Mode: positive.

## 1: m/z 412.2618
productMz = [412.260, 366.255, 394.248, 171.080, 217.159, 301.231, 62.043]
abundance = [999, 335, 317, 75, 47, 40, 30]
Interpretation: No confident match or formula. Elutes at 41.6 min.

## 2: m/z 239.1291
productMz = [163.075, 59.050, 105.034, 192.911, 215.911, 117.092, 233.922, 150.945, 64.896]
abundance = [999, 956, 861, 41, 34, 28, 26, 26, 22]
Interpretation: C13H19O4+; most likely C13H18O4 as [M+H]+. No structure assigned. Elutes at 41.1 min.
Structure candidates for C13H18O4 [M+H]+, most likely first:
- 2-[2-(2-methoxyethoxy)ethoxy]-1-phenylethanone, COCCOCCOCC(=O)c1ccccc1: 14%
- 1-(2-hydroxypropoxy)propan-2-yl benzoate, CC(O)COCC(C)OC(=O)c1ccccc1: 9%
- none of these: 77%
Peak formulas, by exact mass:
- 163.075: C10H11O2+ (loss of C3H8O2)
- 105.034: C7H5O+
- 59.050: C3H7O+

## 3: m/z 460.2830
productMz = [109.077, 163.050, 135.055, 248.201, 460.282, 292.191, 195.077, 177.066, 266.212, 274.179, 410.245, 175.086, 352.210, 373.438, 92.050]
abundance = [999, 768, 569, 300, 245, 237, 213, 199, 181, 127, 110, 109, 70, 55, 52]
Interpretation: The ion is C25H38N3O5+. Elutes at 40.6 min.
Peak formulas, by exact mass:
- 460.282: precursor
- 266.212: C16H28NO2+
- 248.201: C16H26NO+
- 195.077: C9H11N2O3+
- 177.066: C9H9N2O2+
- 163.050: C8H7N2O2+
- 135.055: C7H7N2O+
- 109.077: C6H9N2+
- 92.050: C6H6N+

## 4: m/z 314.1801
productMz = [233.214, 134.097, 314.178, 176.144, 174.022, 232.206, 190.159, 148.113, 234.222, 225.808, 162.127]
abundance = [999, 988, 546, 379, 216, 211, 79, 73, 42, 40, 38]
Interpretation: No confident match or formula. Elutes at 40.7 min.

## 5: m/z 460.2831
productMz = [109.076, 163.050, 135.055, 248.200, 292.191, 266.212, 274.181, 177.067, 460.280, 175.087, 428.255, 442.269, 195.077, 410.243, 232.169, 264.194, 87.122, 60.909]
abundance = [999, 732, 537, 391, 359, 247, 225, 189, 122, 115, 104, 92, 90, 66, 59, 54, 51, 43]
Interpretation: The ion is C25H38N3O5+. Elutes at 40.6 min.
Peak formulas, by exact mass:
- 460.280: precursor
- 274.181: C17H24NO2+
- 266.212: C16H28NO2+
- 264.194: C11H26N3O4+
- 195.077: C9H11N2O3+
- 177.067: C9H9N2O2+
- 175.087: C10H11N2O+
- 163.050: C8H7N2O2+
- 135.055: C7H7N2O+
- 109.076: C6H9N2+

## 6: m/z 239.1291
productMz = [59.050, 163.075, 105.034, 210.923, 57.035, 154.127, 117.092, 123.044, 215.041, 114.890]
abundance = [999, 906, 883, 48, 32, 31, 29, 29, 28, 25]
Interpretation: C13H19O4+; most likely C13H18O4 as [M+H]+. No structure assigned. Elutes at 41.2 min.
Structure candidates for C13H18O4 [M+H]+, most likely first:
- 2-[2-(2-methoxyethoxy)ethoxy]-1-phenylethanone, COCCOCCOCC(=O)c1ccccc1: 14%
- 1-(2-hydroxypropoxy)propan-2-yl benzoate, CC(O)COCC(C)OC(=O)c1ccccc1: 9%
- none of these: 77%
Peak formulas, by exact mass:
- 163.075: C10H11O2+ (loss of C3H8O2)
- 105.034: C7H5O+
- 59.050: C3H7O+

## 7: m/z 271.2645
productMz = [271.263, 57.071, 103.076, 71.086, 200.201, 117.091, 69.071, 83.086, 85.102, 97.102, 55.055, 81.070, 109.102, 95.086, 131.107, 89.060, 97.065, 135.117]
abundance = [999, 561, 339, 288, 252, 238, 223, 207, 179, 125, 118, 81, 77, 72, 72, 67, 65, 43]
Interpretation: C17H35O2+; most likely C17H34O2 as [M+H]+. No structure assigned. Class: Fatty Acyls. Elutes at 41.6 min.
Structure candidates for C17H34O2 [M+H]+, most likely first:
- Methyl hexadecanoate, CCCCCCCCCCCCCCCC(=O)OC: 38%
- none of these: 62%
Peak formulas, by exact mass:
- 271.263: precursor
- 135.117: C10H15+
- 131.107: C7H15O2+
- 117.091: C6H13O2+
- 109.102: C8H13+
- 103.076: C5H11O2+
- 97.102: C7H13+
- 97.065: C6H9O+
- 95.086: C7H11+
- 85.102: C6H13+
- 83.086: C6H11+
- 81.070: C6H9+
- 71.086: C5H11+
- 69.071: C5H9+
- 57.071: C4H9+
- 55.055: C4H7+

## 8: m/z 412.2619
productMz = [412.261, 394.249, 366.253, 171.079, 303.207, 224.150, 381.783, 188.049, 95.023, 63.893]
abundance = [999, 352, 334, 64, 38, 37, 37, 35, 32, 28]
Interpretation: Unassigned. Elutes at 41.6 min.

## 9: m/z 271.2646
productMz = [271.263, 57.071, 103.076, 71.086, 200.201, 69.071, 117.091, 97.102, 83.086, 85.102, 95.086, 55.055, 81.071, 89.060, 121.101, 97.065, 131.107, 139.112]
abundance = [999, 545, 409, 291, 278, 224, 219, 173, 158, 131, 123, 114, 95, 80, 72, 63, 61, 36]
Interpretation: C17H35O2+; most likely C17H34O2 as [M+H]+. No structure assigned. Class: Fatty Acyls. Elutes at 41.5 min.
Structure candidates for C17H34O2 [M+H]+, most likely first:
- Methyl hexadecanoate, CCCCCCCCCCCCCCCC(=O)OC: 38%
- none of these: 62%
Peak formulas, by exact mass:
- 271.263: precursor
- 139.112: C9H15O+
- 131.107: C7H15O2+
- 121.101: C9H13+
- 117.091: C6H13O2+
- 103.076: C5H11O2+
- 97.102: C7H13+
- 97.065: C6H9O+
- 95.086: C7H11+
- 85.102: C6H13+
- 83.086: C6H11+
- 81.071: C6H9+
- 71.086: C5H11+
- 69.071: C5H9+
- 57.071: C4H9+
- 55.055: C4H7+

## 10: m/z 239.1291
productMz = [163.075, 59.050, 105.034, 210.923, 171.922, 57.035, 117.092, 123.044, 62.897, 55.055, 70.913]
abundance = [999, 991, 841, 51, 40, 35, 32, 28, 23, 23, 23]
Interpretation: C13H19O4+; most likely C13H18O4 as [M+H]+. No structure assigned. Elutes at 41.2 min.
Structure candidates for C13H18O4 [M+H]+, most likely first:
- 2-[2-(2-methoxyethoxy)ethoxy]-1-phenylethanone, COCCOCCOCC(=O)c1ccccc1: 14%
- 1-(2-hydroxypropoxy)propan-2-yl benzoate, CC(O)COCC(C)OC(=O)c1ccccc1: 9%
- none of these: 77%
Peak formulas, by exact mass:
- 163.075: C10H11O2+ (loss of C3H8O2)
- 105.034: C7H5O+
- 59.050: C3H7O+

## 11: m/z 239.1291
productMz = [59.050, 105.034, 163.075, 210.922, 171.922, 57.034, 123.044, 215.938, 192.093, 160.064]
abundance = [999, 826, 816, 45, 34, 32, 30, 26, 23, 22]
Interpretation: C13H19O4+; most likely C13H18O4 as [M+H]+. No structure assigned. Elutes at 41.1 min.
Structure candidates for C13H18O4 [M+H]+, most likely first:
- 2-[2-(2-methoxyethoxy)ethoxy]-1-phenylethanone, COCCOCCOCC(=O)c1ccccc1: 14%
- 1-(2-hydroxypropoxy)propan-2-yl benzoate, CC(O)COCC(C)OC(=O)c1ccccc1: 9%
- none of these: 77%
Peak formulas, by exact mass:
- 163.075: C10H11O2+ (loss of C3H8O2)
- 105.034: C7H5O+
- 59.050: C3H7O+

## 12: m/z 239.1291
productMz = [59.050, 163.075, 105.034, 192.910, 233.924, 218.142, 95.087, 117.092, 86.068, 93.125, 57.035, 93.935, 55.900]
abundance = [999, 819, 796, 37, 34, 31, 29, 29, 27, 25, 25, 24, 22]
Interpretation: C13H19O4+; most likely C13H18O4 as [M+H]+. No structure assigned. Elutes at 41.2 min.
Structure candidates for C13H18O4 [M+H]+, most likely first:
- 2-[2-(2-methoxyethoxy)ethoxy]-1-phenylethanone, COCCOCCOCC(=O)c1ccccc1: 14%
- 1-(2-hydroxypropoxy)propan-2-yl benzoate, CC(O)COCC(C)OC(=O)c1ccccc1: 9%
- none of these: 77%
Peak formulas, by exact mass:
- 163.075: C10H11O2+ (loss of C3H8O2)
- 105.034: C7H5O+
- 59.050: C3H7O+

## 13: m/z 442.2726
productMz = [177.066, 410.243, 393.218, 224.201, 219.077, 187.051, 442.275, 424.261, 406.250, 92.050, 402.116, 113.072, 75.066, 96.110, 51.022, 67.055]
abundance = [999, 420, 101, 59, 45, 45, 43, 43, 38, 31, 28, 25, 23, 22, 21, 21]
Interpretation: Not annotated. Elutes at 40.9 min.

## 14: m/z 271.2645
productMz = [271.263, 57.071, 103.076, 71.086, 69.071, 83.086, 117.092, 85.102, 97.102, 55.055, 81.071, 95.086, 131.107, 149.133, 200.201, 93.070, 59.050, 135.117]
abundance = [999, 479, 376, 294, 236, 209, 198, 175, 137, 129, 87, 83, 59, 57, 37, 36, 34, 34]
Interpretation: C17H35O2+; most likely C17H34O2 as [M+H]+. No structure assigned. Class: Fatty Acyls. Elutes at 40.6 min.
Structure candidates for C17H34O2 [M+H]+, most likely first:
- Methyl hexadecanoate, CCCCCCCCCCCCCCCC(=O)OC: 38%
- none of these: 62%
Peak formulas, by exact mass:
- 271.263: precursor
- 149.133: C11H17+
- 135.117: C10H15+
- 131.107: C7H15O2+
- 117.092: C6H13O2+
- 103.076: C5H11O2+
- 97.102: C7H13+
- 95.086: C7H11+
- 93.070: C7H9+
- 85.102: C6H13+
- 83.086: C6H11+
- 81.071: C6H9+
- 71.086: C5H11+
- 69.071: C5H9+
- 59.050: C3H7O+
- 57.071: C4H9+
- 55.055: C4H7+

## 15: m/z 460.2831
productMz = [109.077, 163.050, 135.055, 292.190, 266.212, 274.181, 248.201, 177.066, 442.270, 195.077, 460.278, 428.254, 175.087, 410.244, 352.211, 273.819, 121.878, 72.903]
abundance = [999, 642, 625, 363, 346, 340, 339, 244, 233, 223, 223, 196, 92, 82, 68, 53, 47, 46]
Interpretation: The ion is C25H38N3O5+. Elutes at 40.5 min.
Peak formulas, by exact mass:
- 460.278: precursor
- 274.181: C17H24NO2+
- 266.212: C16H28NO2+
- 195.077: C9H11N2O3+
- 177.066: C9H9N2O2+
- 175.087: C10H11N2O+
- 163.050: C8H7N2O2+
- 135.055: C7H7N2O+
- 109.077: C6H9N2+

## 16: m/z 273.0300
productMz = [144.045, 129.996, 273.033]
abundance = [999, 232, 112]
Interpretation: No annotation. Elutes at 41.5 min.

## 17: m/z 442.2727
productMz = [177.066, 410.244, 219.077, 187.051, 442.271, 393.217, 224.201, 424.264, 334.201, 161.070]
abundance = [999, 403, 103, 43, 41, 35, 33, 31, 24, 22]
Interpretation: Unknown. Elutes at 41.2 min.

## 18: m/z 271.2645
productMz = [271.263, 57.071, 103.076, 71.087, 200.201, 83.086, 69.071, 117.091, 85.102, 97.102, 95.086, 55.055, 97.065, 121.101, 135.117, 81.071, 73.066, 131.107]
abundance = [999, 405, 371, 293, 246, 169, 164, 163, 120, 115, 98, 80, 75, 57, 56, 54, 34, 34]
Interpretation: C17H35O2+; most likely C17H34O2 as [M+H]+. No structure assigned. Class: Fatty Acyls. Elutes at 41.6 min.
Structure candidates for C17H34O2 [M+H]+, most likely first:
- Methyl hexadecanoate, CCCCCCCCCCCCCCCC(=O)OC: 38%
- none of these: 62%
Peak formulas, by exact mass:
- 271.263: precursor
- 135.117: C10H15+
- 131.107: C7H15O2+
- 121.101: C9H13+
- 117.091: C6H13O2+
- 103.076: C5H11O2+
- 97.102: C7H13+
- 97.065: C6H9O+
- 95.086: C7H11+
- 85.102: C6H13+
- 83.086: C6H11+
- 81.071: C6H9+
- 73.066: C4H9O+
- 71.087: C5H11+
- 69.071: C5H9+
- 57.071: C4H9+
- 55.055: C4H7+

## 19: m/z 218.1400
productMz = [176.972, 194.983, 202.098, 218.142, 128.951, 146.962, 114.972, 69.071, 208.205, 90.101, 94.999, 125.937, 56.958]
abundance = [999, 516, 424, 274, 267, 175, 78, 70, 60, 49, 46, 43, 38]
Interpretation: Unassigned. Elutes at 41.2 min.

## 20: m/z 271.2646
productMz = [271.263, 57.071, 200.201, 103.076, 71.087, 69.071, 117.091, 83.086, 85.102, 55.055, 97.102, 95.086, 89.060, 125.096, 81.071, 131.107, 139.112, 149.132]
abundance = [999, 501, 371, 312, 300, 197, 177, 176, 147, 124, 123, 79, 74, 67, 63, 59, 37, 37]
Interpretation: C17H35O2+; most likely C17H34O2 as [M+H]+. No structure assigned. Class: Fatty Acyls. Elutes at 41.5 min.
Structure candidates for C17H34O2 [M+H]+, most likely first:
- Methyl hexadecanoate, CCCCCCCCCCCCCCCC(=O)OC: 38%
- none of these: 62%
Peak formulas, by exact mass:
- 271.263: precursor
- 139.112: C9H15O+
- 131.107: C7H15O2+
- 125.096: C8H13O+
- 117.091: C6H13O2+
- 103.076: C5H11O2+
- 97.102: C7H13+
- 95.086: C7H11+
- 85.102: C6H13+
- 83.086: C6H11+
- 81.071: C6H9+
- 71.087: C5H11+
- 69.071: C5H9+
- 57.071: C4H9+
- 55.055: C4H7+

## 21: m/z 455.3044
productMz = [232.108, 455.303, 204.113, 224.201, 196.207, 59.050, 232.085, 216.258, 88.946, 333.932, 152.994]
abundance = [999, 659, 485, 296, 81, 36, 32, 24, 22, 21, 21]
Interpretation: No annotation. Elutes at 40.6 min.

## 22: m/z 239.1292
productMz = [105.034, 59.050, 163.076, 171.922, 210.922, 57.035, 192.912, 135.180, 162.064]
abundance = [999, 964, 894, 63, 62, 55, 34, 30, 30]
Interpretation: C13H19O4+; most likely C13H18O4 as [M+H]+. No structure assigned. Elutes at 41.3 min.
Structure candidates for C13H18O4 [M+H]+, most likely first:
- 2-[2-(2-methoxyethoxy)ethoxy]-1-phenylethanone, COCCOCCOCC(=O)c1ccccc1: 14%
- 1-(2-hydroxypropoxy)propan-2-yl benzoate, CC(O)COCC(C)OC(=O)c1ccccc1: 9%
- none of these: 77%
Peak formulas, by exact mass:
- 163.076: C10H11O2+ (loss of C3H8O2)
- 105.034: C7H5O+
- 59.050: C3H7O+
- 57.035: C3H5O+

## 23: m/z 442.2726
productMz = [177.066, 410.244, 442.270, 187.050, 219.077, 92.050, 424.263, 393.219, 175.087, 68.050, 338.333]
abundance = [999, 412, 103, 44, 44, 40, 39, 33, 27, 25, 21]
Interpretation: Not annotated. Elutes at 41.2 min.

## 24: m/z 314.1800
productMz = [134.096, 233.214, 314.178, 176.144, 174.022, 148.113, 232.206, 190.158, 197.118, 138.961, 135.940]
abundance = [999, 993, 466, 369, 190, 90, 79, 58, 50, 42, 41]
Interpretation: Unknown. Elutes at 40.7 min.

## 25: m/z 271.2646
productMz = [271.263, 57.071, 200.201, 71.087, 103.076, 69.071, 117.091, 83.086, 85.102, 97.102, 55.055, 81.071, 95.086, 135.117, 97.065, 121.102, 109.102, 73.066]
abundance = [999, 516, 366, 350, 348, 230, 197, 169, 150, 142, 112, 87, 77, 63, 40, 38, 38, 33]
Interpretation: C17H35O2+; most likely C17H34O2 as [M+H]+. No structure assigned. Class: Fatty Acyls. Elutes at 41.5 min.
Structure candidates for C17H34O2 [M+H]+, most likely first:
- Methyl hexadecanoate, CCCCCCCCCCCCCCCC(=O)OC: 38%
- none of these: 62%
Peak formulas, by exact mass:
- 271.263: precursor
- 135.117: C10H15+
- 121.102: C9H13+
- 117.091: C6H13O2+
- 109.102: C8H13+
- 103.076: C5H11O2+
- 97.102: C7H13+
- 97.065: C6H9O+
- 95.086: C7H11+
- 85.102: C6H13+
- 83.086: C6H11+
- 81.071: C6H9+
- 73.066: C4H9O+
- 71.087: C5H11+
- 69.071: C5H9+
- 57.071: C4H9+
- 55.055: C4H7+

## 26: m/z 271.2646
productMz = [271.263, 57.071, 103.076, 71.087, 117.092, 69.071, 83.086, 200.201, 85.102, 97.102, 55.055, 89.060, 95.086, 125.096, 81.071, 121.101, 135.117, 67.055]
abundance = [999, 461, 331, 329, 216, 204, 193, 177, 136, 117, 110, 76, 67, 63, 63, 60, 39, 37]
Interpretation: C17H35O2+; most likely C17H34O2 as [M+H]+. No structure assigned. Class: Fatty Acyls. Elutes at 40.6 min.
Structure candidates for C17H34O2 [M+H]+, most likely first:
- Methyl hexadecanoate, CCCCCCCCCCCCCCCC(=O)OC: 38%
- none of these: 62%
Peak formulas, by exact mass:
- 271.263: precursor
- 135.117: C10H15+
- 125.096: C8H13O+
- 121.101: C9H13+
- 117.092: C6H13O2+
- 103.076: C5H11O2+
- 97.102: C7H13+
- 95.086: C7H11+
- 85.102: C6H13+
- 83.086: C6H11+
- 81.071: C6H9+
- 71.087: C5H11+
- 69.071: C5H9+
- 67.055: C5H7+
- 57.071: C4H9+
- 55.055: C4H7+

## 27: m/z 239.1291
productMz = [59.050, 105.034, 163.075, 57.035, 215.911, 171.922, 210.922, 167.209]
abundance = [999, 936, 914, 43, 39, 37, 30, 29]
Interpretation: C13H19O4+; most likely C13H18O4 as [M+H]+. No structure assigned. Elutes at 41.2 min.
Structure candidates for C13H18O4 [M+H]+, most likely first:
- 2-[2-(2-methoxyethoxy)ethoxy]-1-phenylethanone, COCCOCCOCC(=O)c1ccccc1: 14%
- 1-(2-hydroxypropoxy)propan-2-yl benzoate, CC(O)COCC(C)OC(=O)c1ccccc1: 9%
- none of these: 77%
Peak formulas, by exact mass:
- 163.075: C10H11O2+ (loss of C3H8O2)
- 105.034: C7H5O+
- 59.050: C3H7O+
- 57.035: C3H5O+

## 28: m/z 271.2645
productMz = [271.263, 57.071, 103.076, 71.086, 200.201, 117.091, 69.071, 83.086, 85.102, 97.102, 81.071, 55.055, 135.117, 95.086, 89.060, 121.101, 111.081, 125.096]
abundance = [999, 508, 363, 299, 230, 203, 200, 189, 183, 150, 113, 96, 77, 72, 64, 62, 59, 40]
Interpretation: C17H35O2+; most likely C17H34O2 as [M+H]+. No structure assigned. Class: Fatty Acyls. Elutes at 41.6 min.
Structure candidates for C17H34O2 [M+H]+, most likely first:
- Methyl hexadecanoate, CCCCCCCCCCCCCCCC(=O)OC: 38%
- none of these: 62%
Peak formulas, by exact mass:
- 271.263: precursor
- 135.117: C10H15+
- 125.096: C8H13O+
- 121.101: C9H13+
- 117.091: C6H13O2+
- 111.081: C7H11O+
- 103.076: C5H11O2+
- 97.102: C7H13+
- 95.086: C7H11+
- 85.102: C6H13+
- 83.086: C6H11+
- 81.071: C6H9+
- 71.086: C5H11+
- 69.071: C5H9+
- 57.071: C4H9+
- 55.055: C4H7+

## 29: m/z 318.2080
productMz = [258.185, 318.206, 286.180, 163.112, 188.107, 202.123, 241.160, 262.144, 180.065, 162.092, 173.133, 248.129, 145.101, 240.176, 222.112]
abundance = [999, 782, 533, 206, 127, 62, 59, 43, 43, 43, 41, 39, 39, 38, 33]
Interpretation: Unknown. Elutes at 40.8 min.

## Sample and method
Species: Streptomyces coelicolor
Acquired on: Diones UltiMate 3000
Preparation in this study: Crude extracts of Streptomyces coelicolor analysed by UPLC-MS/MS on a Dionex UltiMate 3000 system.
Study: Streptomyces data August 2019
